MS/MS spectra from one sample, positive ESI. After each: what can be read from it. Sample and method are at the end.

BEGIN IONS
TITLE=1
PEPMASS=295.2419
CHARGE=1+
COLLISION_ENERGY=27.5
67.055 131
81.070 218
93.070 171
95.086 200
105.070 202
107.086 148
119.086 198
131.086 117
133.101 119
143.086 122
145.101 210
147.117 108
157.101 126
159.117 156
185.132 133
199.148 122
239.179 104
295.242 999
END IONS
The ion is C22H31+.
Assigned peaks: 67.055 = C5H7+; 81.070 = C6H9+; 93.070 = C7H9+; 95.086 = C7H11+; 105.070 = C8H9+; 107.086 = C8H11+; 119.086 = C9H11+; 131.086 = C10H11+; 133.101 = C10H13+; 143.086 = C11H11+; 145.101 = C11H13+; 147.117 = C11H15+; 157.101 = C12H13+; 159.117 = C12H15+; 185.132 = C14H17+; 199.148 = C15H19+; 239.179 = C18H23+; 295.242 = C22H31+ precursor

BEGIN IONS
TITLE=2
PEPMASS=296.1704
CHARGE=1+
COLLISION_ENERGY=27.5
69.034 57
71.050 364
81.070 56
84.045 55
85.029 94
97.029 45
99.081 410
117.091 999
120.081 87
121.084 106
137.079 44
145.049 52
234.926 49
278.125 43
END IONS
Likely formula C12H22O7 ([M+NH4]+, ion C12H26NO7+).
Assigned peaks: 69.034 = C4H5O+; 71.050 = C4H7O+; 81.070 = C6H9+; 85.029 = C4H5O2+; 97.029 = C5H5O2+; 99.081 = C6H11O+; 117.091 = C6H13O2+; 145.049 = C6H9O4+
Structure candidates for C12H22O7 [M+NH4]+, most likely first: OCC1OC(OCCC2CCCO2)C(O)C(O)C1O (16%); CCCC(=O)CCOC1OC(CO)C(O)C(O)C1O (in silico) (5%); other (79%)

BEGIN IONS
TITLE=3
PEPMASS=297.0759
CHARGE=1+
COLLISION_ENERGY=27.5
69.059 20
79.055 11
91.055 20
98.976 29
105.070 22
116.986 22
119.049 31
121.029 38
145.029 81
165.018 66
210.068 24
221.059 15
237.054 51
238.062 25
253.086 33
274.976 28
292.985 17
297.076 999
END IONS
Likely formula C17H12O5 ([M+H]+, ion C17H13O5+).
Assigned peaks: 79.055 = C6H7+; 91.055 = C7H7+; 119.049 = C8H7O+; 121.029 = C7H5O2+; 145.029 = C9H5O2+; 165.018 = C8H5O4+; 210.068 = C14H10O2+•; 221.059 = C15H9O2+; 237.054 = C15H9O3+; 238.062 = C15H10O3+•; 253.086 = C16H13O3+; 297.076 = C17H13O5+ precursor
Structure candidates for C17H12O5 [M+H]+, most likely first: methyl 2-(4-hydroxyphenyl)-4-oxochromene-6-carboxylate, COC(=O)c1ccc2oc(-c3ccc(O)cc3)cc(=O)c2c1 (19%); 2-(2-methoxyphenyl)-4-oxochromene-6-carboxylic acid, COc1ccccc1-c1cc(=O)c2cc(C(=O)O)ccc2o1 (4%); methyl 2-(2-hydroxyphenyl)-4-oxochromene-6-carboxylate, COC(=O)c1ccc2oc(-c3ccccc3O)cc(=O)c2c1 (4%); other (73%)

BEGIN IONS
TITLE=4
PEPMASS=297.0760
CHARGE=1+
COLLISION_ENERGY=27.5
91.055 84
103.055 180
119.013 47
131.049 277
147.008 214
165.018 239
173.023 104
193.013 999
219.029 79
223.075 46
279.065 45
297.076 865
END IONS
The ion is C17H13O5+.
Assigned peaks: 91.055 = C7H7+; 103.055 = C8H7+; 131.049 = C9H7O+; 165.018 = C8H5O4+; 193.013 = C9H5O5+; 219.029 = C11H7O5+; 223.075 = C15H11O2+; 279.065 = C17H11O4+; 297.076 = C17H13O5+ precursor

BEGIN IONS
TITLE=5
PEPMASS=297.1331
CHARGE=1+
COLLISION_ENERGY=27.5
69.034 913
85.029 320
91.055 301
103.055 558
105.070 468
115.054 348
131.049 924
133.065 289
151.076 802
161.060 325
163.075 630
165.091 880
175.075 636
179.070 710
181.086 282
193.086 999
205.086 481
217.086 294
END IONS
The ion is C15H21O6+.
Assigned peaks: 69.034 = C4H5O+; 85.029 = C4H5O2+; 91.055 = C7H7+; 103.055 = C8H7+; 105.070 = C8H9+; 115.054 = C9H7+; 131.049 = C9H7O+; 133.065 = C9H9O+; 151.076 = C9H11O2+; 161.060 = C10H9O2+; 163.075 = C10H11O2+; 165.091 = C10H13O2+; 175.075 = C11H11O2+; 179.070 = C10H11O3+; 181.086 = C10H13O3+; 193.086 = C11H13O3+; 205.086 = C12H13O3+; 217.086 = C13H13O3+

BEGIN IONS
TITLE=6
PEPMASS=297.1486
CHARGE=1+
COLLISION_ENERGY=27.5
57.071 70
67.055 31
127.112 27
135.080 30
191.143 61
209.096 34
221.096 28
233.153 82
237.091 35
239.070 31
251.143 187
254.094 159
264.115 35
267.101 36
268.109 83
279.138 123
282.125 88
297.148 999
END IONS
C19H20O3, [M+H]+: Cryptotanshinone or an isomer (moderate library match). CC1COC2=C1C(=O)C(=O)c1c2ccc2c1CCCC2(C)C. Class: Lipids and lipid-like molecules / Prenol lipids.
Assigned peaks: 209.096 = C15H13O+; 221.096 = C16H13O+; 237.091 = C16H13O2+; 239.070 = C15H11O3+; 251.143 = C18H19O+; 254.094 = C16H14O3+•; 264.115 = C18H16O2+•; 267.101 = C17H15O3+; 268.109 = C17H16O3+•; 279.138 = C19H19O2+; 282.125 = C18H18O3+•; 297.148 = C19H21O3+ precursor

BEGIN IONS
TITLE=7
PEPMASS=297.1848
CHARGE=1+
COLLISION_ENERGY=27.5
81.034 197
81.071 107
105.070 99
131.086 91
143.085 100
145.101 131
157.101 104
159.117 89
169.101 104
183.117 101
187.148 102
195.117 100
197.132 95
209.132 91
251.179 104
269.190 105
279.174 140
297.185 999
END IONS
The ion is C20H25O2+.
Assigned peaks: 81.034 = C5H5O+; 81.071 = C6H9+; 105.070 = C8H9+; 131.086 = C10H11+; 143.085 = C11H11+; 145.101 = C11H13+; 157.101 = C12H13+; 159.117 = C12H15+; 169.101 = C13H13+; 183.117 = C14H15+; 187.148 = C14H19+; 195.117 = C15H15+; 197.132 = C15H17+; 209.132 = C16H17+; 251.179 = C19H23+; 269.190 = C19H25O+; 279.174 = C20H23O+; 297.185 = C20H25O2+ precursor

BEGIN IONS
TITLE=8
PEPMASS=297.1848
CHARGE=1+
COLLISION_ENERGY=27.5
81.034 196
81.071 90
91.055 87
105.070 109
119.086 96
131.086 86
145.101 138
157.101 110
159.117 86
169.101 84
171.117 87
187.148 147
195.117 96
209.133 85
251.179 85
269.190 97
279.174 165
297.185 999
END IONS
The ion is C20H25O2+.
Assigned peaks: 81.034 = C5H5O+; 81.071 = C6H9+; 91.055 = C7H7+; 105.070 = C8H9+; 119.086 = C9H11+; 131.086 = C10H11+; 145.101 = C11H13+; 157.101 = C12H13+; 159.117 = C12H15+; 169.101 = C13H13+; 171.117 = C13H15+; 187.148 = C14H19+; 195.117 = C15H15+; 209.133 = C16H17+; 251.179 = C19H23+; 269.190 = C19H25O+; 279.174 = C20H23O+; 297.185 = C20H25O2+ precursor

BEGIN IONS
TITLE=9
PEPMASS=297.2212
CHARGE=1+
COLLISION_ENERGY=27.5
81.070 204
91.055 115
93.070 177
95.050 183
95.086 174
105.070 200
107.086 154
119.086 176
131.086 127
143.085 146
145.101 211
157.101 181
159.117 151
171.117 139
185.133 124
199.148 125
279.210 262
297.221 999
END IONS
Best ion formula, uncertain: C21H29O+.
Assigned peaks: 81.070 = C6H9+; 91.055 = C7H7+; 93.070 = C7H9+; 95.050 = C6H7O+; 95.086 = C7H11+; 105.070 = C8H9+; 107.086 = C8H11+; 119.086 = C9H11+; 131.086 = C10H11+; 143.085 = C11H11+; 145.101 = C11H13+; 157.101 = C12H13+; 159.117 = C12H15+; 171.117 = C13H15+; 185.133 = C14H17+; 199.148 = C15H19+; 279.210 = C21H27+; 297.221 = C21H29O+ precursor
Structure candidates for C21H28O [M+H]+, most likely first: C#CC1(O)CCC2C3CC=C4C=CCCC4C3CCC21CC (10%); other (90%)

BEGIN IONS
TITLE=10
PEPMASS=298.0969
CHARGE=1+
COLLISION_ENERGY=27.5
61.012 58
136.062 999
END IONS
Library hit: 5'-methylthioadenosine; C11H15N5O3S; [M+H]+; CSCC1OC(n2cnc3c(N)ncnc32)C(O)C1O. Isomers are not excluded.
Assigned peaks: 61.012 = C2H5S+; 136.062 = C5H6N5+ protonated adenine

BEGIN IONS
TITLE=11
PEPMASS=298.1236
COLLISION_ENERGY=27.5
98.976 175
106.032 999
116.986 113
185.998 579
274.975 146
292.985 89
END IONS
Not annotated.

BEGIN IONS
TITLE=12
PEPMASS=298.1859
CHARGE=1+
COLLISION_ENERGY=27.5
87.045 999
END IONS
Likely formula C12H24O7 ([M+NH4]+, ion C12H28NO7+).
Assigned peaks: 87.045 = C4H7O2+

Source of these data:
Source given for the study: Scutellaria barbata
Mass spectrometer: Q Exactive
Dataset: Reference metabolome of Scutellaria barbata, several tissues, redundant spectra removed
